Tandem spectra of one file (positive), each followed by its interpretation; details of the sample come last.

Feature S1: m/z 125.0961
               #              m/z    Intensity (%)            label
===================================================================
               1          83.0494            39.53         C5H7O+
               2          97.1016            17.37         C7H13+
               3         107.0869            38.92         C8H11+
               4         108.0881            14.37
               5         125.0962           100.00      precursor
What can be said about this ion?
Ion C8H13O+, likely [M+H]+ of C8H12O; structure open. (p = 0.93). RT = 83 s.
Ranked candidates for C8H12O [M+H]+: 2,4-Octadienal, CCCC=CC=CC=O 0.25; 2,3-Dimethyl-2-cyclohexen-1-one, CC1=C(C)C(=O)CCC1 0.16; 2-propan-2-ylcyclopent-2-en-1-one, CC(C)C1=CCCC1=O 0.13; other 0.46

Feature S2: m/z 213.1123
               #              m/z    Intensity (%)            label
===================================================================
               1          99.0433            28.37        C5H7O2+
               2         107.0487            45.39         C7H7O+
               3         137.0964            28.37        C9H13O+
               4         138.0050            25.54
               5         155.1101            39.01
               6         163.0762            53.17      C10H11O2+
               7         167.0686           100.00       C9H11O3+
               8         195.1024            49.63      C11H15O3+
               9         203.1511            24.11
              10         213.1103            78.71      precursor
What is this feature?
Composition C11H17O4+; not identified further. (p = 0.91). RT = 135 s.
Ranked candidates for C11H16O4 [M+H]+: 4-(3-hydroxypropyl)-2,6-dimethoxyphenol, COc1cc(CCCO)cc(OC)c1O 0.20; other 0.80

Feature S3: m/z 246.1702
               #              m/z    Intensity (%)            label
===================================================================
               1          86.0994            15.54
               2          95.0477            13.59         C6H7O+
               3          99.0452            22.33        C5H7O2+
               4         132.1028            14.23      C6H14NO2+
               5         153.0917            67.33       C9H13O2+
               6         169.1228            20.39      C10H17O2+
               7         206.1081            11.98
               8         211.1341           100.00      C12H19O3+
               9         212.1360            15.21
              10         229.1443            26.54      C12H21O4+
Annotation?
Composition C12H24NO4+; not identified further. (p = 0.91). RT = 141 s

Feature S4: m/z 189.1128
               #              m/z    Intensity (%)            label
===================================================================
               1          83.0857             3.32         C6H11+
               2          97.1018            21.45         C7H13+
               3         125.0958            14.92        C8H13O+
               4         142.1199             3.42
               5         153.0904             5.91       C9H13O2+
               6         161.0742             3.42
               7         161.0995             3.32
               8         171.1017            23.43       C9H15O3+
               9         172.1048             3.73
              10         189.1120           100.00      precursor
Which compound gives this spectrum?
Ion C9H17O4+, likely [M+H]+ of C9H16O4; structure open. (p = 1.00). RT = 188 s.
Ranked candidates for C9H16O4 [M+H]+: Azelaic acid, O=C(O)CCCCCCCC(=O)O 0.12; other 0.88

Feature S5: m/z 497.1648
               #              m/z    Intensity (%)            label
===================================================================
               1         151.0392           100.00        C8H7O3+
               2         152.0414            12.77
               3         153.0566             8.55        C8H9O3+
               4         169.0511            29.88        C8H9O4+
               5         185.0798            48.58       C9H13O4+
               6         186.0824            10.49
               7         289.1387            10.60
               8         295.0811            26.22      C14H15O7+
               9         297.1467            11.29      C19H21O3+
              10         313.0909            47.56      C14H17O8+
What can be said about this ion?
Ion C23H29O12+, likely [M+H]+ of C23H28O12; structure open. Likely class: Tannins. (p = 0.96). RT = 199 s.
Ranked candidates for C23H28O12 [M+H]+: COc1cc(C(=O)OCC2OC(Oc3cc(OC)c(OC)c(OC)c3)C(O)C(O)C2O)ccc1O 0.44; other 0.56

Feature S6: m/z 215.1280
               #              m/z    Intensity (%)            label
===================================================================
               1          95.0857            26.56         C7H11+
               2         105.0686            31.25          C8H9+
               3         123.0819            26.05        C8H11O+
               4         151.0752            61.96       C9H11O2+
               5         151.1134            58.35       C10H15O+
               6         169.0891            32.30
               7         169.1222            56.25      C10H17O2+
               8         187.0967            27.61       C9H15O4+
               9         197.1171           100.00      C11H17O3+
              10         215.1286            92.19      precursor
Best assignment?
Composition C11H19O4+; not identified further. (p = 0.96). RT = 226 s

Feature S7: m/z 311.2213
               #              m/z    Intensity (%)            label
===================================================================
               1         155.1041            32.13
               2         193.1612            35.01
               3         209.1169            38.26      C12H17O3+
               4         210.1593            27.08
               5         211.1717            38.62      C13H23O2+
               6         275.1977            38.62      C18H27O2+
               7         293.2098           100.00      C18H29O3+
               8         294.2074            27.81
               9         295.1902            41.87      C17H27O4+
              10         311.2205            90.23      precursor
What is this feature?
Tentative composition C18H31O4+. (p = 0.86). RT = 227 s

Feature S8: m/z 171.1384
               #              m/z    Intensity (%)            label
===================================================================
               1          97.0995            34.20         C7H13+
               2          97.1283            16.44
               3          98.1081            15.78
               4         111.0818            23.02        C7H11O+
               5         125.0965            56.59        C8H13O+
               6         125.1302            16.44
               7         126.1034            20.40
               8         135.0847            19.08
               9         153.0782             8.55
              10         171.1382           100.00      precursor
Annotation?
Ion C10H19O2+, likely [M+H]+ of C10H18O2; structure open. (p = 0.99). RT = 238 s

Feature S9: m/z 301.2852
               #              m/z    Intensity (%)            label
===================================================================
               1         183.1742             2.91
               2         240.2326           100.00      C15H30NO+
               3         241.2346            21.47
               4         242.2427             2.23
               5         301.2861            70.61      precursor
What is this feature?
Ion C17H37N2O2+, likely [M+H]+ of C17H36N2O2; structure open. (p = 0.97). RT = 283 s.
Ranked candidates for C17H36N2O2 [M+H]+: lauramidopropyl dimethylamine oxide, CCCCCCCCCCCC(=O)NCCC[N+](C)(C)[O-] 0.50; other 0.50

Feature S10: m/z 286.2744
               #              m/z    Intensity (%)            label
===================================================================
               1         115.0543            12.41
               2         119.0878            11.68
               3         212.9633            12.77
               4         238.2534            14.23       C16H32N+
               5         240.2323            24.08      C15H30NO+
               6         268.2644           100.00      C17H34NO+
               7         269.2103            24.08
               8         269.2642            12.04
               9         272.0623            11.68
              10         286.2761            14.23      precursor
Identity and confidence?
Composition C17H36NO2+; not identified further. (p = 0.98). RT = 309 s

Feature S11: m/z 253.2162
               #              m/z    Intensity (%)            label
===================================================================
               1          95.0867            36.45         C7H11+
               2          97.1012            52.59         C7H13+
               3         111.1170            59.38         C8H15+
               4         137.0945            46.88        C9H13O+
               5         139.1134            44.26        C9H15O+
               6         165.1240            41.67
               7         217.1957           100.00        C16H25+
               8         235.2080            80.22       C16H27O+
               9         237.2208            38.55
              10         253.2164            46.88      precursor
What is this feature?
Composition C16H29O2+; not identified further. (p = 0.97). RT = 347 s

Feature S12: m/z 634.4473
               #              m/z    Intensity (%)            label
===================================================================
               1         117.0974            30.00
               2         143.0974            30.00
               3         177.1098            37.70
               4         184.0740            54.64
               5         263.1620            34.62      C16H23O3+
               6         272.2132            31.54
               7         291.2344            42.31      C19H31O2+
               8         320.1205            31.54
               9         441.8656            30.00
              10         634.4510           100.00      precursor
What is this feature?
PC 25:1, C33H64NO8P, [M+H]+; phosphatidylcholine by its class-specific fragments. RT = 386 s

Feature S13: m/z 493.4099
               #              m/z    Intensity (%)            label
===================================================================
               1          89.0599            16.06
               2          90.0661            11.44
               3         117.0924            14.11       C6H13O2+
               4         133.0855            51.32
               5         177.1125            44.53
               6         190.1699            11.68
               7         221.1420            12.16
               8         283.1748            56.69      C12H27O7+
               9         299.2915            21.66      C19H39O2+
              10         493.4102           100.00      precursor
Annotation?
Ion C27H57O7+, likely [M+H]+ of C27H56O7; structure open. Likely class: Organooxygen compounds. (p = 0.93). RT = 459 s.
Ranked candidates for C27H56O7 [M+H]+: CCCCCCCCCCCCCCCOCCOCCOCCOCCOCCOCCO 0.45; CC(C)CCCC(C)CCCC(C)CCOCCOCCOCCOCCOCCOCCO 0.04; other 0.51

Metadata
Source: Homo sapiens
Instrument: maXis
Study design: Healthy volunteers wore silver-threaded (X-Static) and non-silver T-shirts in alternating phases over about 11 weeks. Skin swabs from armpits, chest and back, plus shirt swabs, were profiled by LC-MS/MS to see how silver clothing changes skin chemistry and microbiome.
Preparation in this study: Swabs extracted in 50:50 ethanol-water, dried and resuspended with internal standards; UPLC C18 reverse phase, Maxis Impact II QTOF, positive ESI, data-dependent MS/MS.
Clinical group: healthy
Time: Week 11
Material: skin swab, upper back
Method: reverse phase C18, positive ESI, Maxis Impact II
Project: Lululemon clothes study
MassIVE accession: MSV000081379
